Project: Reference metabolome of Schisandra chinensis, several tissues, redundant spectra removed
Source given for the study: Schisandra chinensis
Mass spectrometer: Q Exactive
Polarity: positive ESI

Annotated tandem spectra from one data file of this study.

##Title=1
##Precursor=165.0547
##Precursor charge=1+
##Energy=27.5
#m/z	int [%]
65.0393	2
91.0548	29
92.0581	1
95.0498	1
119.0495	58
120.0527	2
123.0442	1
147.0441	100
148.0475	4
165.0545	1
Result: Composition C9H9O3+; not identified further. Class: Cinnamic acids and derivatives. Confidence 1.00.
Peaks:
- 91.0548: C7H7+
- 119.0495: C8H7O+
- 147.0441: C9H7O2+
- 165.0545: C9H9O3+ (precursor)

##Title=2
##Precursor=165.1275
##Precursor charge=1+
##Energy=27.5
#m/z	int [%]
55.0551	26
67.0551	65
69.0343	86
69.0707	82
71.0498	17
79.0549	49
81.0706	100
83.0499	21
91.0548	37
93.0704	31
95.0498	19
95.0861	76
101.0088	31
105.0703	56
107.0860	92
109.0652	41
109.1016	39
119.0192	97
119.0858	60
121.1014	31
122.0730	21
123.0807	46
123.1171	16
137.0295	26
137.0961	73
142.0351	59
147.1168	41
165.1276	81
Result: Composition C11H17O+; not identified further. Confidence 1.00.
Peaks:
- 55.0551: C4H7+
- 67.0551: C5H7+
- 69.0343: C4H5O+
- 69.0707: C5H9+
- 71.0498: C4H7O+
- 79.0549: C6H7+
- 81.0706: C6H9+
- 83.0499: C5H7O+
- 91.0548: C7H7+
- 93.0704: C7H9+
- 95.0498: C6H7O+
- 95.0861: C7H11+
- 105.0703: C8H9+
- 107.0860: C8H11+
- 109.0652: C7H9O+
- 109.1016: C8H13+
- 119.0858: C9H11+
- 121.1014: C9H13+
- 122.0730: C8H10O+•
- 123.0807: C8H11O+
- 123.1171: C9H15+
- 137.0961: C9H13O+
- 147.1168: C11H15+
- 165.1276: C11H17O+ (precursor)

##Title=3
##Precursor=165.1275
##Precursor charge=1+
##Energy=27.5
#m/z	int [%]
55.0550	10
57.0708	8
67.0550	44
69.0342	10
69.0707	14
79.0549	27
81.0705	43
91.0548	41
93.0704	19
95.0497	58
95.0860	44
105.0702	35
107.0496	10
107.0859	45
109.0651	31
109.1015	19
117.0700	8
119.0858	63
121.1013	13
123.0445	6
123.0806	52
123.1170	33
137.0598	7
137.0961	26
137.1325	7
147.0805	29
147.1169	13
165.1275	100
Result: Composition C11H17O+; not identified further. Confidence 1.00.
Peaks:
- 55.0550: C4H7+
- 57.0708: C4H9+
- 67.0550: C5H7+
- 69.0342: C4H5O+
- 69.0707: C5H9+
- 79.0549: C6H7+
- 81.0705: C6H9+
- 91.0548: C7H7+
- 93.0704: C7H9+
- 95.0497: C6H7O+
- 95.0860: C7H11+
- 105.0702: C8H9+
- 107.0496: C7H7O+
- 107.0859: C8H11+
- 109.0651: C7H9O+
- 109.1015: C8H13+
- 117.0700: C9H9+
- 119.0858: C9H11+
- 121.1013: C9H13+
- 123.0806: C8H11O+
- 123.1170: C9H15+
- 137.0961: C9H13O+
- 137.1325: C10H17+
- 147.1169: C11H15+
- 165.1275: C11H17O+ (precursor)

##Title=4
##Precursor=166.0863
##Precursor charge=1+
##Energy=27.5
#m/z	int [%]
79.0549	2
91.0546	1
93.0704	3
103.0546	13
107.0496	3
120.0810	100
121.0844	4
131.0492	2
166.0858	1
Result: Putatively Phenylalanine (C9H11NO2, [M+H]+): OC(=O)C(N)Cc1ccccc1.
Peaks:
- 79.0549: C6H7+
- 91.0546: C7H7+
- 93.0704: C7H9+
- 103.0546: C8H7+
- 107.0496: C7H7O+
- 120.0810: C8H10N+
- 131.0492: C9H7O+
- 166.0858: C9H12NO2+ (precursor)

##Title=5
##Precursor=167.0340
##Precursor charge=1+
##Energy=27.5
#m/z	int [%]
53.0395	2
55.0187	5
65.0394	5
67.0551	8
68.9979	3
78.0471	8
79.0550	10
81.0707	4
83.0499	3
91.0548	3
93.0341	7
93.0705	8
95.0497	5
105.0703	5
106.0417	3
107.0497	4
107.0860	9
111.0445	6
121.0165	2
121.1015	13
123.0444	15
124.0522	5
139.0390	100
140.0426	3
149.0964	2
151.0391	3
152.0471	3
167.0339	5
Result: Composition C8H7O4+; not identified further. Confidence 0.99.
Peaks:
- 55.0187: C3H3O+
- 65.0394: C5H5+
- 67.0551: C5H7+
- 79.0550: C6H7+
- 93.0341: C6H5O+
- 95.0497: C6H7O+
- 111.0445: C6H7O2+
- 123.0444: C7H7O2+
- 139.0390: C7H7O3+
- 167.0339: C8H7O4+ (precursor)

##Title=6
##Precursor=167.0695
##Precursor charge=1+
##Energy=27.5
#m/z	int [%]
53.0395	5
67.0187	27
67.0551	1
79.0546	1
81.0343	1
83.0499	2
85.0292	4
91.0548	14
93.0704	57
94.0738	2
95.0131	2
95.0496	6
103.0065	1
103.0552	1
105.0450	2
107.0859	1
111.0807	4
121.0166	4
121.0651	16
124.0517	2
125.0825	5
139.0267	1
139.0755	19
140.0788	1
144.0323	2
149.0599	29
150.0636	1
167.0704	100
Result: Composition C9H11O3+; not identified further. Confidence 1.00.
Peaks:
- 53.0395: C4H5+
- 67.0187: C4H3O+
- 85.0292: C4H5O2+
- 91.0548: C7H7+
- 93.0704: C7H9+
- 95.0131: C5H3O2+
- 95.0496: C6H7O+
- 111.0807: C7H11O+
- 121.0651: C8H9O+
- 139.0755: C8H11O2+
- 149.0599: C9H9O2+
- 167.0704: C9H11O3+ (precursor)
Ranked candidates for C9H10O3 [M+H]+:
- CC1=C(C)C(O)=C(C)C(=O)C1=O: 0.07
- 5-(hydroxymethyl)-2,3-dimethylcyclohexa-2,5-diene-1,4-dione, CC1=C(C)C(=O)C(CO)=CC1=O: 0.03
- something else: 0.90

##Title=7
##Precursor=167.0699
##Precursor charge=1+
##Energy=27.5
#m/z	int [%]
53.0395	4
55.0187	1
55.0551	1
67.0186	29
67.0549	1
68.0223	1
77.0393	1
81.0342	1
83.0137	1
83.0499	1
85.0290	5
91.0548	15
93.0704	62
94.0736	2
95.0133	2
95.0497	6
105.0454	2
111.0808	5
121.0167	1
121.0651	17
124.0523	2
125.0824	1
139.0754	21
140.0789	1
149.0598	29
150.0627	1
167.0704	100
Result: Composition C9H11O3+; not identified further. Confidence 1.00.
Peaks:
- 53.0395: C4H5+
- 67.0186: C4H3O+
- 85.0290: C4H5O2+
- 91.0548: C7H7+
- 93.0704: C7H9+
- 95.0497: C6H7O+
- 111.0808: C7H11O+
- 121.0651: C8H9O+
- 139.0754: C8H11O2+
- 149.0598: C9H9O2+
- 167.0704: C9H11O3+ (precursor)
Ranked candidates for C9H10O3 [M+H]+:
- CC1=C(C)C(O)=C(C)C(=O)C1=O: 0.07
- 5-(hydroxymethyl)-2,3-dimethylcyclohexa-2,5-diene-1,4-dione, CC1=C(C)C(=O)C(CO)=CC1=O: 0.03
- something else: 0.90

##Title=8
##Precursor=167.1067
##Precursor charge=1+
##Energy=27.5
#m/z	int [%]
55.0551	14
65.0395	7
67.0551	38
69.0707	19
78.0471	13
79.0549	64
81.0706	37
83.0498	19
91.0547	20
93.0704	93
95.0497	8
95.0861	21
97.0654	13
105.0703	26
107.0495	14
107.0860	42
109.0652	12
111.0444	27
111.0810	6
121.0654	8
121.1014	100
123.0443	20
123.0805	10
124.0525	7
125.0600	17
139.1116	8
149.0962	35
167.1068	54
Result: C10H15O2+; most likely C10H14O2 as [M+H]+. No structure assigned. Confidence 0.95.
Peaks:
- 55.0551: C4H7+
- 65.0395: C5H5+
- 67.0551: C5H7+
- 69.0707: C5H9+
- 78.0471: C6H6+•
- 79.0549: C6H7+
- 81.0706: C6H9+
- 83.0498: C5H7O+
- 91.0547: C7H7+
- 93.0704: C7H9+
- 95.0497: C6H7O+
- 95.0861: C7H11+
- 97.0654: C6H9O+
- 105.0703: C8H9+
- 107.0495: C7H7O+
- 107.0860: C8H11+
- 109.0652: C7H9O+
- 111.0444: C6H7O2+
- 111.0810: C7H11O+
- 121.0654: C8H9O+
- 121.1014: C9H13+
- 123.0443: C7H7O2+
- 123.0805: C8H11O+
- 125.0600: C7H9O2+
- 139.1116: C9H15O+
- 149.0962: C10H13O+
- 167.1068: C10H15O2+ (precursor)
Ranked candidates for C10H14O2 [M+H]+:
- Nepetalactone, CC1=COC(=O)C2C(C)CCC12: 0.08
- 3-propan-2-ylidene-5-prop-1-en-2-yloxolan-2-one, C=C(C)C1CC(=C(C)C)C(=O)O1: 0.08
- Mintlactone, CC1=C2CCC(C)CC2OC1=O: 0.04
- 2,4-dimethyl-3-(2-methylprop-1-enyl)-2H-furan-5-one, CC(C)=CC1=C(C)C(=O)OC1C: 0.04
- something else: 0.76

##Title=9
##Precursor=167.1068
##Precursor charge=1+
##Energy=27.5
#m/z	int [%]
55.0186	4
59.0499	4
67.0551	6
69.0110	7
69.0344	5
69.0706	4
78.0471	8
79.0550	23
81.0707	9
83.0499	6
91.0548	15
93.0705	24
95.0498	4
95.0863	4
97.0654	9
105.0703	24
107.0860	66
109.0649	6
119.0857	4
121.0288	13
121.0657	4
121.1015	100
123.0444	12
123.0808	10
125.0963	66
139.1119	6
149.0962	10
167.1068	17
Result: Composition C10H15O2+; not identified further. Confidence 1.00.
Peaks:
- 67.0551: C5H7+
- 69.0344: C4H5O+
- 79.0550: C6H7+
- 81.0707: C6H9+
- 83.0499: C5H7O+
- 91.0548: C7H7+
- 93.0705: C7H9+
- 95.0863: C7H11+
- 97.0654: C6H9O+
- 105.0703: C8H9+
- 107.0860: C8H11+
- 109.0649: C7H9O+
- 119.0857: C9H11+
- 121.0657: C8H9O+
- 121.1015: C9H13+
- 123.0444: C7H7O2+
- 123.0808: C8H11O+
- 125.0963: C8H13O+
- 139.1119: C9H15O+
- 149.0962: C10H13O+
- 167.1068: C10H15O2+ (precursor)

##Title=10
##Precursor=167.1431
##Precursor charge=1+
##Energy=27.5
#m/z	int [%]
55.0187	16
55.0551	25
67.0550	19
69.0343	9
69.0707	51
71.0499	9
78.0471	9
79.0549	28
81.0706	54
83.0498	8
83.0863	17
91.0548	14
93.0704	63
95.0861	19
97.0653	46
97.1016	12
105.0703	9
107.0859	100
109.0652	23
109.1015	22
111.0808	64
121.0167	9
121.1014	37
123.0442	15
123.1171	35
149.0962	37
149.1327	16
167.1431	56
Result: Composition C11H19O+; not identified further. Confidence 1.00.
Peaks:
- 55.0187: C3H3O+
- 55.0551: C4H7+
- 67.0550: C5H7+
- 69.0343: C4H5O+
- 69.0707: C5H9+
- 71.0499: C4H7O+
- 79.0549: C6H7+
- 81.0706: C6H9+
- 83.0498: C5H7O+
- 83.0863: C6H11+
- 91.0548: C7H7+
- 93.0704: C7H9+
- 95.0861: C7H11+
- 97.0653: C6H9O+
- 97.1016: C7H13+
- 105.0703: C8H9+
- 107.0859: C8H11+
- 109.0652: C7H9O+
- 109.1015: C8H13+
- 111.0808: C7H11O+
- 121.1014: C9H13+
- 123.1171: C9H15+
- 149.1327: C11H17+
- 167.1431: C11H19O+ (precursor)

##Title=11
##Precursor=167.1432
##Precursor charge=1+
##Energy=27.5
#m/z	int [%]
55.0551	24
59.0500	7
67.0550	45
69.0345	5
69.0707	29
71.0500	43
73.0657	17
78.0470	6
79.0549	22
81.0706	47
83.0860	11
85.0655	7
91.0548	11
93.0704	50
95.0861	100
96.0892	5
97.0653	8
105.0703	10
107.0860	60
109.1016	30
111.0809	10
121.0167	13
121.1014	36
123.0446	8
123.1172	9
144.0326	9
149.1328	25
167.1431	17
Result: Composition C11H19O+; not identified further. Confidence 1.00.
Peaks:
- 55.0551: C4H7+
- 59.0500: C3H7O+
- 67.0550: C5H7+
- 69.0345: C4H5O+
- 69.0707: C5H9+
- 71.0500: C4H7O+
- 73.0657: C4H9O+
- 79.0549: C6H7+
- 81.0706: C6H9+
- 83.0860: C6H11+
- 85.0655: C5H9O+
- 91.0548: C7H7+
- 93.0704: C7H9+
- 95.0861: C7H11+
- 97.0653: C6H9O+
- 105.0703: C8H9+
- 107.0860: C8H11+
- 109.1016: C8H13+
- 111.0809: C7H11O+
- 121.1014: C9H13+
- 123.1172: C9H15+
- 149.1328: C11H17+
- 167.1431: C11H19O+ (precursor)

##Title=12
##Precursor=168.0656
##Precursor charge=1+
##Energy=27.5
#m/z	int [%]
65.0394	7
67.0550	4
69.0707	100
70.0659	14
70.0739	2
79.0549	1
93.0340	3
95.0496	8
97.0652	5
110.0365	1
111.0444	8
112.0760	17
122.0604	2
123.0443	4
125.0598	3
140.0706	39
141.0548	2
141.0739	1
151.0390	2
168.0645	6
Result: Composition C8H10NO3+; not identified further. Confidence 0.99.
Peaks:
- 65.0394: C5H5+
- 69.0707: C5H9+
- 70.0659: C4H8N+
- 95.0496: C6H7O+
- 97.0652: C6H9O+
- 111.0444: C6H7O2+
- 112.0760: C6H10NO+
- 140.0706: C7H10NO2+
- 168.0645: C8H10NO3+ (precursor)

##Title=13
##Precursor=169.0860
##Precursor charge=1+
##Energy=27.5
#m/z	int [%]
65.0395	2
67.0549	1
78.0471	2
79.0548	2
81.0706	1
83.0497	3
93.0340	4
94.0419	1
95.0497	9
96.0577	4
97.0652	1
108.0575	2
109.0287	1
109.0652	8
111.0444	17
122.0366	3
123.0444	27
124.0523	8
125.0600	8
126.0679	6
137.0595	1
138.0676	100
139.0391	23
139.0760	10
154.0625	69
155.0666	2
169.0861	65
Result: C9H13O3+; most likely C9H12O3 as [M+H]+. No structure assigned. Class: Benzene and substituted derivatives. Confidence 0.99.
Peaks:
- 95.0497: C6H7O+
- 109.0652: C7H9O+
- 111.0444: C6H7O2+
- 123.0444: C7H7O2+
- 125.0600: C7H9O2+
- 138.0676: C8H10O2+•
- 139.0391: C7H7O3+
- 139.0760: C8H11O2+
- 154.0625: C8H10O3+•
- 169.0861: C9H13O3+ (precursor)
Ranked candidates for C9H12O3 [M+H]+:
- 1,2,4-Trimethoxybenzene, COc1ccc(OC)c(OC)c1: 0.42
- 1,2,3-trimethoxybenzene, COc1cccc(OC)c1OC: 0.08
- something else: 0.50

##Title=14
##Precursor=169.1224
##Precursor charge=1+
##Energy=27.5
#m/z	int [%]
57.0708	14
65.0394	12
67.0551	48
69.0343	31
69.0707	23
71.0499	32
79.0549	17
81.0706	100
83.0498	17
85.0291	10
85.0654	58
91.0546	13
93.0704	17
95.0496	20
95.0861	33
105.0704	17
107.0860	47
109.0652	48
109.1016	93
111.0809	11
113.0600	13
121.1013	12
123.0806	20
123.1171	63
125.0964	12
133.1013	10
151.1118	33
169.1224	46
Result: Composition C10H17O2+; not identified further. Confidence 1.00.
Peaks:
- 57.0708: C4H9+
- 65.0394: C5H5+
- 67.0551: C5H7+
- 69.0343: C4H5O+
- 69.0707: C5H9+
- 71.0499: C4H7O+
- 79.0549: C6H7+
- 81.0706: C6H9+
- 83.0498: C5H7O+
- 85.0291: C4H5O2+
- 85.0654: C5H9O+
- 91.0546: C7H7+
- 93.0704: C7H9+
- 95.0496: C6H7O+
- 95.0861: C7H11+
- 105.0704: C8H9+
- 107.0860: C8H11+
- 109.0652: C7H9O+
- 109.1016: C8H13+
- 111.0809: C7H11O+
- 113.0600: C6H9O2+
- 121.1013: C9H13+
- 123.0806: C8H11O+
- 123.1171: C9H15+
- 125.0964: C8H13O+
- 133.1013: C10H13+
- 151.1118: C10H15O+
- 169.1224: C10H17O2+ (precursor)

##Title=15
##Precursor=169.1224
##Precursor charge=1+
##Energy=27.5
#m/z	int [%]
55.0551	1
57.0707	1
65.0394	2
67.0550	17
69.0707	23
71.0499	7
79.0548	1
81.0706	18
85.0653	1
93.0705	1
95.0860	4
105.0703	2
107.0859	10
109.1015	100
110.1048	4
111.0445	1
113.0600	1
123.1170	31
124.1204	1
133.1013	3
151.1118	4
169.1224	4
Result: Composition C10H17O2+; not identified further. Confidence 1.00.
Peaks:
- 67.0550: C5H7+
- 69.0707: C5H9+
- 71.0499: C4H7O+
- 81.0706: C6H9+
- 107.0859: C8H11+
- 109.1015: C8H13+
- 123.1170: C9H15+
- 151.1118: C10H15O+
- 169.1224: C10H17O2+ (precursor)

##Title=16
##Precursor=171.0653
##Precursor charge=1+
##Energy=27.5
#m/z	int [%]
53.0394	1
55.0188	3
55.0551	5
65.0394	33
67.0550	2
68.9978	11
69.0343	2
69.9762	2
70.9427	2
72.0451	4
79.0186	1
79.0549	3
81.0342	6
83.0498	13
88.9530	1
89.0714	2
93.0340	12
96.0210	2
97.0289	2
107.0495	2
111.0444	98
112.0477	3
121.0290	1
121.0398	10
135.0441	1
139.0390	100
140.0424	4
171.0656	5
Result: C8H11O4+; most likely C8H10O4 as [M+H]+. No structure assigned. Confidence 0.91.
Peaks:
- 55.0551: C4H7+
- 65.0394: C5H5+
- 68.9978: C3HO2+
- 81.0342: C5H5O+
- 83.0498: C5H7O+
- 93.0340: C6H5O+
- 111.0444: C6H7O2+
- 139.0390: C7H7O3+
- 171.0656: C8H11O4+ (precursor)

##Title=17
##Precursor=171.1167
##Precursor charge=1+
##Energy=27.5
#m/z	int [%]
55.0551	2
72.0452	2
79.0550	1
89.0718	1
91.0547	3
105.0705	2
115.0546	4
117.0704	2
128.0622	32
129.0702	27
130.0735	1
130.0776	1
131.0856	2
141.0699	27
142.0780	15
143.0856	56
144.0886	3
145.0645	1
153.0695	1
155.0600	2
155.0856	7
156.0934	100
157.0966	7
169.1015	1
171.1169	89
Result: Composition C13H15+; not identified further. Confidence 0.98.
Peaks:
- 115.0546: C9H7+
- 128.0622: C10H8+•
- 129.0702: C10H9+
- 141.0699: C11H9+
- 142.0780: C11H10+•
- 143.0856: C11H11+
- 155.0856: C12H11+
- 156.0934: C12H12+•
- 171.1169: C13H15+ (precursor)

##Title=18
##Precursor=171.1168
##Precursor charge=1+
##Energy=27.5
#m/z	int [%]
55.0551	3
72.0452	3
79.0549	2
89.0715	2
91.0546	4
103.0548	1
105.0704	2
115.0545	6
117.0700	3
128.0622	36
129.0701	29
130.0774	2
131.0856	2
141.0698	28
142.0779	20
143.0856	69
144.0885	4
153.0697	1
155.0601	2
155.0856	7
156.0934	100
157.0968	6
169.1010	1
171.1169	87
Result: Composition C13H15+; not identified further. Confidence 0.98.
Peaks:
- 91.0546: C7H7+
- 115.0545: C9H7+
- 128.0622: C10H8+•
- 129.0701: C10H9+
- 141.0698: C11H9+
- 142.0779: C11H10+•
- 143.0856: C11H11+
- 155.0856: C12H11+
- 156.0934: C12H12+•
- 171.1169: C13H15+ (precursor)

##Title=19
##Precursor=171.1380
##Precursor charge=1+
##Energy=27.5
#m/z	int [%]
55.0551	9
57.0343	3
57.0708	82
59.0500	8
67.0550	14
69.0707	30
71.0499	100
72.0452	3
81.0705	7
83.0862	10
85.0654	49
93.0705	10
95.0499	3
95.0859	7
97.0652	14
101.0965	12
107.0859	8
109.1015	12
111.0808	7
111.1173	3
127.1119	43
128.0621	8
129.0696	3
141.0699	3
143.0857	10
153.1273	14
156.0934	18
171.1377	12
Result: C10H19O2+; most likely C10H18O2 as [M+H]+. No structure assigned. Confidence 0.92.
Peaks:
- 55.0551: C4H7+
- 57.0708: C4H9+
- 59.0500: C3H7O+
- 67.0550: C5H7+
- 69.0707: C5H9+
- 71.0499: C4H7O+
- 81.0705: C6H9+
- 83.0862: C6H11+
- 85.0654: C5H9O+
- 93.0705: C7H9+
- 95.0859: C7H11+
- 97.0652: C6H9O+
- 101.0965: C6H13O+
- 107.0859: C8H11+
- 109.1015: C8H13+
- 111.0808: C7H11O+
- 127.1119: C8H15O+
- 153.1273: C10H17O+
- 171.1377: C10H19O2+ (precursor)
Ranked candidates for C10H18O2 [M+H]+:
- 3,7-dimethyl-5-oxooctanal, CC(C)CC(=O)CC(C)CC=O: 0.31
- 3-methyl-5-oxononanal, CCCCC(=O)CC(C)CC=O: 0.15
- 3,6-dimethyl-5-oxooctanal, CCC(C)C(=O)CC(C)CC=O: 0.03
- something else: 0.51

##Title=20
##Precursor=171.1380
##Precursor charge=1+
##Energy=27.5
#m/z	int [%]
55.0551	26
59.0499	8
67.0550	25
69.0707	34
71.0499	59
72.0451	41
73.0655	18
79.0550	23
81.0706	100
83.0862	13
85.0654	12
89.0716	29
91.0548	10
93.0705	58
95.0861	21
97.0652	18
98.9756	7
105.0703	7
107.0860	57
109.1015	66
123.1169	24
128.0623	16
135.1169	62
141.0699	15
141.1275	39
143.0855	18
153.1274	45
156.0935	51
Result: C10H19O2+; most likely C10H18O2 as [M+H]+. No structure assigned. Confidence 0.98.
Peaks:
- 55.0551: C4H7+
- 59.0499: C3H7O+
- 67.0550: C5H7+
- 69.0707: C5H9+
- 71.0499: C4H7O+
- 73.0655: C4H9O+
- 79.0550: C6H7+
- 81.0706: C6H9+
- 83.0862: C6H11+
- 85.0654: C5H9O+
- 91.0548: C7H7+
- 93.0705: C7H9+
- 95.0861: C7H11+
- 97.0652: C6H9O+
- 105.0703: C8H9+
- 107.0860: C8H11+
- 109.1015: C8H13+
- 123.1169: C9H15+
- 135.1169: C10H15+
- 141.1275: C9H17O+
- 153.1274: C10H17O+
